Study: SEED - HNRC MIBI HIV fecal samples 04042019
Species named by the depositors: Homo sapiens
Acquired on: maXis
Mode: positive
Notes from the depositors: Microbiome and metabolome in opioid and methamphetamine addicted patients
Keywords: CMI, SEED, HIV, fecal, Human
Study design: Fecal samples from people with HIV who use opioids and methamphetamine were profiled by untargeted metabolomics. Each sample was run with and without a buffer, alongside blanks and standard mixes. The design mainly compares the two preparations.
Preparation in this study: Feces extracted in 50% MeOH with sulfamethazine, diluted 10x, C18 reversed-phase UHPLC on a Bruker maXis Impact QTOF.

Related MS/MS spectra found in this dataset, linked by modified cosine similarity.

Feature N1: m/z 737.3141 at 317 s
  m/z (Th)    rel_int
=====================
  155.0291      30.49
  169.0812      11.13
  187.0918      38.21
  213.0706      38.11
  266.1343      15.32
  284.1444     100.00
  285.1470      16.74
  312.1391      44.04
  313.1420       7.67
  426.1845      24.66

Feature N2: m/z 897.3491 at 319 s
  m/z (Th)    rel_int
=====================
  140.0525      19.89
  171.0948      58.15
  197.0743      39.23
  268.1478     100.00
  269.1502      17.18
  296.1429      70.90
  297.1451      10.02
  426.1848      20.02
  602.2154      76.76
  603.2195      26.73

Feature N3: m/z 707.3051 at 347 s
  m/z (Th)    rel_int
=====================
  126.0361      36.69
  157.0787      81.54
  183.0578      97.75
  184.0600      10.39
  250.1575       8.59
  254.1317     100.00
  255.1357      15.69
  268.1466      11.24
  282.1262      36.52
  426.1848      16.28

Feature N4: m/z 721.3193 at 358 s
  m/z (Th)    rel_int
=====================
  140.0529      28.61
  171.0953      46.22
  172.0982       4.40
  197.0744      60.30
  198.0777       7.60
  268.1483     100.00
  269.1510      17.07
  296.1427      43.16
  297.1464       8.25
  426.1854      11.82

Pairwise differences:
N4 vs N3: delta m/z 14.0142, +CH2
N2 vs N4: delta m/z 176.0298, +C6H8O6
N1 vs N4: delta m/z 15.9948, +O

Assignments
N4: Ritonavir, C37H48N6O5S2, [M+H]+, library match (level 2). SMILES CC(C)c1nc(CN(C)C(=O)NC(C(=O)NC(Cc2ccccc2)CC(O)C(Cc2ccccc2)NC(=O)OCc2cncs2)C(C)C)cs1
N3: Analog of Ritonavir (CC(C)c1nc(CN(C)C(=O)NC(C(=O)NC(Cc2ccccc2)CC(O)C(Cc2ccccc2)NC(=O)OCc2cncs2)C(C)C)cs1); mass difference -14.0157, -CH2. Ion C36H47N6O5S2+, neutral C36H46N6O5S2. Reads as one CH2 fewer (demethylated form or lower homolog). The formula is firmer than the structure.
N2: Peaks explained: 268.1478 C13H22N3OS+, 197.0743 C9H13N2OS+, 171.0948 C8H15N2S+. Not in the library, but it fragments like Ritonavir (CC(C)c1nc(CN(C)C(=O)NC(C(=O)NC(Cc2ccccc2)CC(O)C(Cc2ccccc2)NC(=O)OCc2cncs2)C(C)C)cs1) offset by +176.0321 = +C6H8O6. Formula C43H56N6O11S2, [M+H]+. The link is tentative.
N1: Propagated from N4 (+O): C37H48N6O6S2 as [M+H]+. Reads as an extra oxygen (hydroxylated or oxidized form).
